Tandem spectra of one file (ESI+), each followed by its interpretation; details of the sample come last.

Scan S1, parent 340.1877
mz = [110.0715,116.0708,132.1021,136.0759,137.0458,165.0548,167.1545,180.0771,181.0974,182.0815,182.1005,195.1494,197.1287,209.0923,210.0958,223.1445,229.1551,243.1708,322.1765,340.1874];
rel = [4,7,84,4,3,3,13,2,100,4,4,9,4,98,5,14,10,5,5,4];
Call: C16H26N3O5+; most likely C16H25N3O5 as [M+H]+. No structure assigned. Confidence 0.92. Retention time: 2.3 min.
Chance of each structure for C16H25N3O5 [M+H]+: 0.07 CCC(C)C(NC(=O)C1CCCN1C(=O)C1CCC(=O)N1)C(=O)O (in silico) | 0.04 CC(C)CC(NC(=O)C1CCCN1C(=O)C1CCC(=O)N1)C(=O)O (in silico) | 0.89 something else
Assigned peaks: 340.1874 = C16H26N3O5+ (precursor) | 322.1765 = C16H24N3O4+ (loss of H2O) | 243.1708 = C12H23N2O3+ (loss of C4H3NO2) | 229.1551 = C11H21N2O3+ (loss of C5H5NO2) | 223.1445 = C12H19N2O2+ (loss of C4H7NO3) | 209.0923 = C10H13N2O3+ (loss of C6H13NO2) | 195.1494 = C11H19N2O+ (loss of C5H7NO4) | 181.0974 = C9H13N2O2+ (loss of C7H13NO3) | 167.1545 = C10H19N2+ (loss of C6H7NO5) | 136.0759 = C8H10NO+ | 132.1021 = C6H14NO2+ | 116.0708 = C5H10NO2+

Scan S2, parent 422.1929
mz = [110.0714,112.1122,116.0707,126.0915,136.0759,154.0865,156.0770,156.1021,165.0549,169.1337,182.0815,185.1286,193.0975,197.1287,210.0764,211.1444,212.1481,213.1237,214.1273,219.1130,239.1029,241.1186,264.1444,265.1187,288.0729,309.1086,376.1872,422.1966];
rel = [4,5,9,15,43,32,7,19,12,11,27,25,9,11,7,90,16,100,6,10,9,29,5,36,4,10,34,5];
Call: C20H28N3O7+; most likely C20H27N3O7 as [M+H]+. No structure assigned. Confidence 0.99. Retention time: 2.4 min.
Assigned peaks: 422.1966 = C20H28N3O7+ (precursor) | 376.1872 = C19H26N3O5+ (loss of CH2O2) | 309.1086 = C14H17N2O6+ (loss of C6H11NO) | 265.1187 = C13H17N2O4+ (loss of C7H11NO3) | 264.1444 = C11H22NO6+ (loss of C9H6N2O) | 241.1186 = C11H17N2O4+ (loss of C9H11NO3) | 239.1029 = C11H15N2O4+ (loss of C9H13NO3) | 219.1130 = C12H15N2O2+ | 213.1237 = C10H17N2O3+ | 211.1444 = C11H19N2O2+ | 210.0764 = C10H12NO4+ | 197.1287 = C10H17N2O2+ | 193.0975 = C10H13N2O2+ | 185.1286 = C9H17N2O2+ | 182.0815 = C9H12NO3+ | 169.1337 = C9H17N2O+ | 165.0549 = C9H9O3+ | 156.1021 = C8H14NO2+ | 156.0770 = C6H10N3O2+ | 154.0865 = C8H12NO2+ | 136.0759 = C8H10NO+ | 126.0915 = C7H12NO+ | 116.0707 = C5H10NO2+ | 112.1122 = C7H14N+ | 110.0714 = C5H8N3+

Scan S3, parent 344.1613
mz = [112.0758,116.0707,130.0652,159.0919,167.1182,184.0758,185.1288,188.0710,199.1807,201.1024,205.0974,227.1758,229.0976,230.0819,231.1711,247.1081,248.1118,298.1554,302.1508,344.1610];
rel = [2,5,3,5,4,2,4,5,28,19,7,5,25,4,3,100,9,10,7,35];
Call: C18H22N3O4+; most likely C18H21N3O4 as [M+H]+. No structure assigned. Confidence 0.95. Retention time: 2.5 min.
Assigned peaks: 344.1610 = C18H22N3O4+ (precursor) | 302.1508 = C16H20N3O3+ (loss of C2H2O) | 298.1554 = C17H20N3O2+ (loss of CH2O2) | 247.1081 = C13H15N2O3+ (loss of C5H7NO) | 229.0976 = C13H13N2O2+ (loss of C5H9NO2) | 205.0974 = C11H13N2O2+ (loss of C7H9NO2) | 201.1024 = C12H13N2O+ (loss of C6H9NO3) | 188.0710 = C11H10NO2+ (loss of C7H12N2O2) | 185.1288 = C9H17N2O2+ (loss of C9H5NO2) | 159.0919 = C10H11N2+ (loss of C8H11NO4) | 116.0707 = C5H10NO2+

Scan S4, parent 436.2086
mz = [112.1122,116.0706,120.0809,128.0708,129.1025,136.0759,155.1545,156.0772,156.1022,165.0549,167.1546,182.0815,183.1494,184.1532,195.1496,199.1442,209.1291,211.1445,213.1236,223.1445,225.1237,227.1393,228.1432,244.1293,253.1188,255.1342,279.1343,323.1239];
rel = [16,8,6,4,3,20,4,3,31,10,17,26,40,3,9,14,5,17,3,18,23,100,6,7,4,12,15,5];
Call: C21H30N3O7+; most likely C21H29N3O7 as [M+H]+. No structure assigned. Confidence 0.96. Retention time: 2.5 min.
Assigned peaks: 323.1239 = C15H19N2O6+ (loss of C6H11NO) | 279.1343 = C14H19N2O4+ (loss of C7H11NO3) | 255.1342 = C12H19N2O4+ (loss of C9H11NO3) | 244.1293 = C10H18N3O4+ (loss of C11H12O3) | 227.1393 = C11H19N2O3+ | 225.1237 = C11H17N2O3+ | 223.1445 = C12H19N2O2+ | 211.1445 = C11H19N2O2+ | 209.1291 = C11H17N2O2+ | 199.1442 = C10H19N2O2+ | 195.1496 = C11H19N2O+ | 183.1494 = C10H19N2O+ | 182.0815 = C9H12NO3+ | 167.1546 = C10H19N2+ | 165.0549 = C9H9O3+ | 156.1022 = C8H14NO2+ | 136.0759 = C8H10NO+ | 120.0809 = C8H10N+ | 116.0706 = C5H10NO2+ | 112.1122 = C7H14N+

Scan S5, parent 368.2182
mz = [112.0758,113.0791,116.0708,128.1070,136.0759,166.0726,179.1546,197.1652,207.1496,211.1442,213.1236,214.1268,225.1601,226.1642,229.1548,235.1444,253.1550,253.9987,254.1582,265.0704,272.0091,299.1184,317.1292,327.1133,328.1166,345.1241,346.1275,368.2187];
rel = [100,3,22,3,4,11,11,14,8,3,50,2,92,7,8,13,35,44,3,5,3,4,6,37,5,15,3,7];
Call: C18H30N3O5+; most likely C18H29N3O5 as [M+H]+. No structure assigned. Confidence 0.96. Retention time: 2.5 min.
Assigned peaks: 368.2187 = C18H30N3O5+ (precursor) | 253.1550 = C13H21N2O3+ (loss of C5H9NO2) | 235.1444 = C13H19N2O2+ (loss of C5H11NO3) | 229.1548 = C11H21N2O3+ (loss of C7H9NO2) | 225.1601 = C12H21N2O2+ (loss of C6H9NO3) | 213.1236 = C10H17N2O3+ (loss of C8H13NO2) | 207.1496 = C12H19N2O+ (loss of C6H11NO4) | 197.1652 = C11H21N2O+ (loss of C7H9NO4) | 179.1546 = C11H19N2+ (loss of C7H11NO5) | 136.0759 = C8H10NO+ | 116.0708 = C5H10NO2+ | 112.0758 = C6H10NO+

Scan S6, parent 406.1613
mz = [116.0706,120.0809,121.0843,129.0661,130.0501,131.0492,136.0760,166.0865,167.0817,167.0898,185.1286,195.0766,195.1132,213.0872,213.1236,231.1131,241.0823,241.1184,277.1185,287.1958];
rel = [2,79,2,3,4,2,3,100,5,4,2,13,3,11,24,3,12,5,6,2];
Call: Ion formula C19H24N3O7+; adduct and structure open. Confidence 1.00. Retention time: 2.5 min.
Assigned peaks: 277.1185 = C14H17N2O4+ (loss of C5H7NO3) | 241.1184 = C11H17N2O4+ (loss of C8H7NO3) | 241.0823 = C10H13N2O5+ (loss of C9H11NO2) | 213.1236 = C10H17N2O3+ (loss of C9H7NO4) | 213.0872 = C9H13N2O4+ (loss of C10H11NO3) | 195.0766 = C9H11N2O3+ | 167.0817 = C8H11N2O2+ | 166.0865 = C9H12NO2+ | 120.0809 = C8H10N+

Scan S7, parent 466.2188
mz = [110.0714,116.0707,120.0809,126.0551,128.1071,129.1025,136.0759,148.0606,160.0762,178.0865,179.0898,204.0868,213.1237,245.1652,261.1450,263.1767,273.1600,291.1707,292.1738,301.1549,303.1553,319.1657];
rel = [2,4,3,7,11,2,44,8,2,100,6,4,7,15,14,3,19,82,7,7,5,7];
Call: C22H32N3O8+; most likely C22H31N3O8 as [M+H]+. No structure assigned. Class: Polypeptides. Confidence 0.92. Retention time: 2.6 min.
Assigned peaks: 319.1657 = C17H23N2O4+ (loss of C5H9NO4) | 303.1553 = C13H23N2O6+ (loss of C9H9NO2) | 301.1549 = C17H21N2O3+ (loss of C5H11NO5) | 291.1707 = C16H23N2O3+ (loss of C6H9NO5) | 273.1600 = C16H21N2O2+ (loss of C6H11NO6) | 261.1450 = C11H21N2O5+ | 245.1652 = C15H21N2O+ | 213.1237 = C10H17N2O3+ | 178.0865 = C10H12NO2+ | 148.0606 = C5H10NO4+ | 136.0759 = C8H10NO+ | 128.1071 = C7H14NO+ | 126.0551 = C6H8NO2+

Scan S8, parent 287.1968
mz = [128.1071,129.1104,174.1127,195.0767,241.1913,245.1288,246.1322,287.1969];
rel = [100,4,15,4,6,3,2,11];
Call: C14H27N2O4+; most likely C14H26N2O4 as [M+H]+. No structure assigned. Class: Carboxylic acids and derivatives. Confidence 0.98. Retention time: 2.6 min.
Assigned peaks: 287.1969 = C14H27N2O4+ (precursor) | 241.1913 = C13H25N2O2+ (loss of CH2O2) | 174.1127 = C8H16NO3+ (loss of C6H11NO) | 128.1071 = C7H14NO+ (loss of C7H13NO3)

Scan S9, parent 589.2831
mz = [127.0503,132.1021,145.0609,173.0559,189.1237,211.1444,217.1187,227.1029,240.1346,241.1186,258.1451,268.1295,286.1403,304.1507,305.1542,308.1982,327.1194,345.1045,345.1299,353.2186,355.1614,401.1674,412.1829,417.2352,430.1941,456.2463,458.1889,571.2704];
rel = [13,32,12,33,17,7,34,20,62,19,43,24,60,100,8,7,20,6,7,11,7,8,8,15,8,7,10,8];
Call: C24H41N6O11+; most likely C24H40N6O11 as [M+H]+. No structure assigned. Class: Polypeptides. Confidence 0.99. Retention time: 2.7 min.
Assigned peaks: 458.1889 = C18H28N5O9+ (loss of C6H13NO2) | 430.1941 = C17H28N5O8+ (loss of C7H13NO3) | 401.1674 = C16H25N4O8+ (loss of C8H16N2O3) | 345.1299 = C14H21N2O8+ | 345.1045 = C12H17N4O8+ | 327.1194 = C14H19N2O7+ | 304.1507 = C12H22N3O6+ | 286.1403 = C12H20N3O5+ | 268.1295 = C12H18N3O4+ | 258.1451 = C11H20N3O4+ | 241.1186 = C11H17N2O4+ | 240.1346 = C11H18N3O3+ | 227.1029 = C10H15N2O4+ | 217.1187 = C9H17N2O4+ | 211.1444 = C11H19N2O2+ | 189.1237 = C8H17N2O3+ | 173.0559 = C6H9N2O4+ | 145.0609 = C5H9N2O3+ | 132.1021 = C6H14NO2+ | 127.0503 = C5H7N2O2+

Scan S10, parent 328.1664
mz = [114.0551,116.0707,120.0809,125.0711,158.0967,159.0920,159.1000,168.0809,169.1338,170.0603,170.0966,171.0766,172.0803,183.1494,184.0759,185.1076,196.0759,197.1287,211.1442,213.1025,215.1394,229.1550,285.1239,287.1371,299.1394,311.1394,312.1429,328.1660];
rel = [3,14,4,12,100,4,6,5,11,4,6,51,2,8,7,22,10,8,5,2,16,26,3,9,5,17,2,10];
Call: C18H22N3O3+; most likely C18H21N3O3 as [M+H]+. No structure assigned. Class: Harmala alkaloids. Confidence 0.94. Retention time: 2.7 min.
Chance of each structure for C18H21N3O3 [M+H]+: 0.17 CC1NC(C(=O)N2CCCC2C(=O)O)Cc2c1[nH]c1ccccc21 (in silico) | 0.83 something else
Assigned peaks: 328.1660 = C18H22N3O3+ (precursor) | 311.1394 = C18H19N2O3+ (loss of NH3) | 299.1394 = C17H19N2O3+ (loss of CH3N) | 197.1287 = C10H17N2O2+ (loss of C8H5NO) | 196.0759 = C13H10NO+ (loss of C5H12N2O2) | 185.1076 = C12H13N2+ (loss of C6H9NO3) | 184.0759 = C12H10NO+ (loss of C6H12N2O2) | 171.0766 = C7H11N2O3+ (loss of C11H11N) | 170.0966 = C12H12N+ (loss of C6H10N2O3) | 170.0603 = C11H8NO+ (loss of C7H14N2O2) | 169.1338 = C9H17N2O+ (loss of C9H5NO2) | 168.0809 = C12H10N+ (loss of C6H12N2O3) | 158.0967 = C11H12N+ (loss of C7H10N2O3) | 125.0711 = C6H9N2O+ | 120.0809 = C8H10N+ | 116.0707 = C5H10NO2+

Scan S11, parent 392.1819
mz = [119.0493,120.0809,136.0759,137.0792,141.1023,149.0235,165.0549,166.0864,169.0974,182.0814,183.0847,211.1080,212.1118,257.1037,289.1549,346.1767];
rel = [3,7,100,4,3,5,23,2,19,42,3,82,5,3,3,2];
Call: C19H26N3O6+; most likely C19H25N3O6 as [M+H]+. No structure assigned. Confidence 0.79. Retention time: 2.8 min.
Assigned peaks: 211.1080 = C10H15N2O3+ (loss of C9H11NO3) | 182.0814 = C9H12NO3+ | 169.0974 = C8H13N2O2+ | 165.0549 = C9H9O3+ | 149.0235 = C8H5O3+ | 136.0759 = C8H10NO+ | 120.0809 = C8H10N+

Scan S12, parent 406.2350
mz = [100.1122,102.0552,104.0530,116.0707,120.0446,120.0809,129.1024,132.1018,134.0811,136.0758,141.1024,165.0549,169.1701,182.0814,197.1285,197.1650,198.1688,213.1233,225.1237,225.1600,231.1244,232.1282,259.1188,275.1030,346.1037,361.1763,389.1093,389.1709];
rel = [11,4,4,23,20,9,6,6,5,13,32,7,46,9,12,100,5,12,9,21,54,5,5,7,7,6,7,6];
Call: C21H32N3O5+; most likely C21H31N3O5 as [M+H]+. No structure assigned. Confidence 0.91. Retention time: 2.8 min.
Assigned peaks: 361.1763 = C19H25N2O5+ (loss of C2H7N) | 275.1030 = C14H15N2O4+ (loss of C7H17NO) | 225.1600 = C12H21N2O2+ (loss of C9H11NO3) | 225.1237 = C11H17N2O3+ (loss of C10H15NO2) | 213.1233 = C10H17N2O3+ (loss of C11H15NO2) | 197.1650 = C11H21N2O+ | 197.1285 = C10H17N2O2+ | 182.0814 = C9H12NO3+ | 169.1701 = C10H21N2+ | 165.0549 = C9H9O3+ | 141.1024 = C7H13N2O+ | 136.0758 = C8H10NO+ | 134.0811 = C5H12NO3+ | 132.1018 = C6H14NO2+ | 129.1024 = C6H13N2O+ | 120.0809 = C8H10N+ | 120.0446 = C7H6NO+ | 116.0707 = C5H10NO2+ | 102.0552 = C4H8NO2+ | 100.1122 = C6H14N+

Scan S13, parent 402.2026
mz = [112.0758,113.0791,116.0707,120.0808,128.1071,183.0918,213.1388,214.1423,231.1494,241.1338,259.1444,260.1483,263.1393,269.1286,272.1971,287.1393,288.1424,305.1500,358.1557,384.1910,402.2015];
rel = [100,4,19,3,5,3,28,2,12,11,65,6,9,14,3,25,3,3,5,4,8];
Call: C21H28N3O5+; most likely C21H27N3O5 as [M+H]+. No structure assigned. Confidence 0.95. Retention time: 2.8 min.
Assigned peaks: 402.2015 = C21H28N3O5+ (precursor) | 287.1393 = C16H19N2O3+ (loss of C5H9NO2) | 269.1286 = C16H17N2O2+ (loss of C5H11NO3) | 263.1393 = C14H19N2O3+ (loss of C7H9NO2) | 259.1444 = C15H19N2O2+ (loss of C6H9NO3) | 241.1338 = C15H17N2O+ (loss of C6H11NO4) | 231.1494 = C14H19N2O+ (loss of C7H9NO4) | 213.1388 = C14H17N2+ (loss of C7H11NO5) | 128.1071 = C7H14NO+ | 116.0707 = C5H10NO2+ | 112.0758 = C6H10NO+

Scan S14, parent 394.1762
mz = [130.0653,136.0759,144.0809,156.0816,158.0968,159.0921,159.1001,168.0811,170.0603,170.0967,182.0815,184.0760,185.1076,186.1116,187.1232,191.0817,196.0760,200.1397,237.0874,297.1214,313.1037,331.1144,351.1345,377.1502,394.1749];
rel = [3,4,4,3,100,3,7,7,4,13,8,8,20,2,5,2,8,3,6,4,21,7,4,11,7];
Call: C22H24N3O4+; most likely C22H23N3O4 as [M+H]+. No structure assigned. Confidence 0.99. Retention time: 2.8 min.
Chance of each structure for C22H23N3O4 [M+H]+: 0.16 CC1NC(C(=O)NC(Cc2ccc(O)cc2)C(=O)O)Cc2c1[nH]c1ccccc21 (in silico) | 0.84 something else
Assigned peaks: 394.1749 = C22H24N3O4+ (precursor) | 377.1502 = C22H21N2O4+ (loss of NH3) | 237.0874 = C11H13N2O4+ (loss of C11H11N) | 196.0760 = C13H10NO+ (loss of C9H14N2O3) | 187.1232 = C12H15N2+ | 185.1076 = C12H13N2+ | 184.0760 = C12H10NO+ | 182.0815 = C9H12NO3+ | 170.0967 = C12H12N+ | 168.0811 = C12H10N+ | 158.0968 = C11H12N+

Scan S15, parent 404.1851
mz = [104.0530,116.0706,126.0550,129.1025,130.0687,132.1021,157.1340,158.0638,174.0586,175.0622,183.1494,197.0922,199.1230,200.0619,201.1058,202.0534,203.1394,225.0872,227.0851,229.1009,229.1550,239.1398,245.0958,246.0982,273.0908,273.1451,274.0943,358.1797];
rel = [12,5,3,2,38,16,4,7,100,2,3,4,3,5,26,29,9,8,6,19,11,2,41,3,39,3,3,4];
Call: C17H30N3O6S+; most likely C17H29N3O6S as [M+H]+. No structure assigned. Class: Carboxylic acids and derivatives. Confidence 0.97. Retention time: 2.9 min.
Assigned peaks: 273.0908 = C11H17N2O4S+ (loss of C6H13NO2) | 245.0958 = C10H17N2O3S+ (loss of C7H13NO3) | 229.1550 = C11H21N2O3+ (loss of C6H9NO3S) | 229.1009 = C10H17N2O2S+ (loss of C7H13NO4) | 227.0851 = C10H15N2O2S+ (loss of C7H15NO4) | 225.0872 = C10H13N2O4+ (loss of C7H17NO2S) | 203.1394 = C9H19N2O3+ | 202.0534 = C8H12NO3S+ | 201.1058 = C9H17N2OS+ | 174.0586 = C7H12NO2S+ | 158.0638 = C7H12NOS+ | 132.1021 = C6H14NO2+ | 130.0687 = C6H12NS+ | 116.0706 = C5H10NO2+ | 104.0530 = C4H10NS+

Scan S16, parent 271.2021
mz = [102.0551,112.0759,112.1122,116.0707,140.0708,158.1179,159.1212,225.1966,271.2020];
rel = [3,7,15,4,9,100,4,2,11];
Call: C14H27N2O3+; most likely C14H26N2O3 as [M+H]+. No structure assigned. Class: Carboxylic acids and derivatives. Confidence 0.99. Retention time: 2.9 min.
Chance of each structure for C14H26N2O3 [M+H]+: 0.43 CC(C)CC(NC(C)C(=O)NC1CCCC1)C(=O)O | 0.07 CC(C)CC(NC(C)C(=O)N1CCCCC1)C(=O)O | 0.50 something else
Assigned peaks: 271.2020 = C14H27N2O3+ (precursor) | 158.1179 = C8H16NO2+ (loss of C6H11NO) | 140.0708 = C7H10NO2+ (loss of C7H17NO) | 112.1122 = C7H14N+ (loss of C7H13NO3) | 112.0759 = C6H10NO+ (loss of C8H17NO2)

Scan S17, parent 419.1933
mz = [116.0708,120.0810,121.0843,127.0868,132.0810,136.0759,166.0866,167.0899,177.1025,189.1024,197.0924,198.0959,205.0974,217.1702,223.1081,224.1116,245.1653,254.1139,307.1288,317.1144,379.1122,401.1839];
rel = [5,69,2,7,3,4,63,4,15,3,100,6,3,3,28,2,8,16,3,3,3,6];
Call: C20H27N4O6+; most likely C20H26N4O6 as [M+H]+. No structure assigned. Confidence 0.95. Retention time: 3.0 min.
Assigned peaks: 401.1839 = C20H25N4O5+ (loss of H2O) | 254.1139 = C11H16N3O4+ (loss of C9H11NO2) | 245.1653 = C15H21N2O+ (loss of C5H6N2O5) | 223.1081 = C11H15N2O3+ (loss of C9H12N2O3) | 197.0924 = C9H13N2O3+ | 177.1025 = C10H13N2O+ | 166.0866 = C9H12NO2+ | 136.0759 = C8H10NO+ | 127.0868 = C6H11N2O+ | 120.0810 = C8H10N+ | 116.0708 = C5H10NO2+

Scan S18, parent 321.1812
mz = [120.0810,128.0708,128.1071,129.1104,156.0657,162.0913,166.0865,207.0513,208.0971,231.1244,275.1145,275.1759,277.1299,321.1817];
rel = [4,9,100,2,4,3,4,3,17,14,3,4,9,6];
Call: C17H25N2O4+; most likely C17H24N2O4 as [M+H]+. No structure assigned. Class: Carboxylic acids and derivatives. Confidence 0.96. Retention time: 3.0 min.
Assigned peaks: 321.1817 = C17H25N2O4+ (precursor) | 275.1759 = C16H23N2O2+ (loss of CH2O2) | 208.0971 = C11H14NO3+ (loss of C6H11NO) | 128.1071 = C7H14NO+ (loss of C10H11NO3) | 128.0708 = C6H10NO2+ (loss of C11H15NO2)

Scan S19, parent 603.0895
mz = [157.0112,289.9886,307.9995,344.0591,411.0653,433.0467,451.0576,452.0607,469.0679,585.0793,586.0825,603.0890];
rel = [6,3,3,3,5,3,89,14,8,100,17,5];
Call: Ion C19H22BrF2N10O6+; neutral C19H21BrF2N10O6, RDBE 13; structure open. Retention time: 3.1 min.
Assigned peaks: 603.0890 = C19H22BrF2N10O6+ (precursor) | 585.0793 = C19H20BrF2N10O5+ (loss of H2O)

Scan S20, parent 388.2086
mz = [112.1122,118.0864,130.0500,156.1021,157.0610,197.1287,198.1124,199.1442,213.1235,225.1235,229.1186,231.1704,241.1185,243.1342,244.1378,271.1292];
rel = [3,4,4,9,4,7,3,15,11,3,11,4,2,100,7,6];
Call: C17H30N3O7+; most likely C17H29N3O7 as [M+H]+. No structure assigned. Confidence 0.99. Retention time: 3.1 min.
Assigned peaks: 271.1292 = C12H19N2O5+ (loss of C5H11NO2) | 243.1342 = C11H19N2O4+ (loss of C6H11NO3) | 231.1704 = C11H23N2O3+ (loss of C6H7NO4) | 229.1186 = C10H17N2O4+ (loss of C7H13NO3) | 213.1235 = C10H17N2O3+ (loss of C7H13NO4) | 199.1442 = C10H19N2O2+ (loss of C7H11NO5) | 197.1287 = C10H17N2O2+ (loss of C7H13NO5) | 157.0610 = C6H9N2O3+ | 156.1021 = C8H14NO2+ | 118.0864 = C5H12NO2+

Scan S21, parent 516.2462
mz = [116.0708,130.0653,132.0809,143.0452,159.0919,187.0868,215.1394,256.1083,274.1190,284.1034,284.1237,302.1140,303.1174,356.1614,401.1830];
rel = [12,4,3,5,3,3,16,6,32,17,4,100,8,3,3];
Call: C25H34N5O7+; most likely C25H33N5O7 as [M+H]+. No structure assigned. Class: Polypeptides. Confidence 0.93. Retention time: 3.2 min.
Chance of each structure for C25H33N5O7 [M+H]+: 0.22 CC(C)C(NC(=O)C(Cc1c[nH]c2ccccc12)NC(=O)C(N)CC(=O)O)C(=O)N1CCCC1C(=O)O (in silico) | 0.78 something else
Assigned peaks: 302.1140 = C15H16N3O4+ | 284.1034 = C15H14N3O3+ | 274.1190 = C14H16N3O3+ | 256.1083 = C14H14N3O2+ | 215.1394 = C10H19N2O3+ | 143.0452 = C5H7N2O3+ | 116.0708 = C5H10NO2+

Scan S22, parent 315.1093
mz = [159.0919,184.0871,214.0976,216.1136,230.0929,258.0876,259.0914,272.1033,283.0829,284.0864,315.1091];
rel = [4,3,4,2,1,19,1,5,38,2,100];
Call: C15H15N4O4+; most likely C15H14N4O4 as [M+H]+. No structure assigned. Class: Pteridines and derivatives. Confidence 0.95. Retention time: 3.2 min.
Assigned peaks: 315.1091 = C15H15N4O4+ (precursor) | 283.0829 = C14H11N4O3+ (loss of CH4O) | 272.1033 = C14H14N3O3+ (loss of HNCO) | 258.0876 = C13H12N3O3+ (loss of C2H3NO) | 216.1136 = C12H14N3O+ (loss of C3HNO3) | 214.0976 = C12H12N3O+ (loss of C3H3NO3) | 184.0871 = C11H10N3+ (loss of C4H5NO4) | 159.0919 = C10H11N2+ (loss of C5H4N2O4)

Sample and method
Source: Chryseobacterium sp. YR221
Instrument: Q Exactive
Study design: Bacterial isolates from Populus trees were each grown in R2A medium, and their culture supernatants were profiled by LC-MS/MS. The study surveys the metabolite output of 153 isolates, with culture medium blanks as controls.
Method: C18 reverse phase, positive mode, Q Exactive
Material: culture supernatant
Strain: Chryseobacterium sp. YR221
Extract: methanol-water (1:1)
Medium: R2A
Dataset: Populus trees 153 microbial isolates
MassIVE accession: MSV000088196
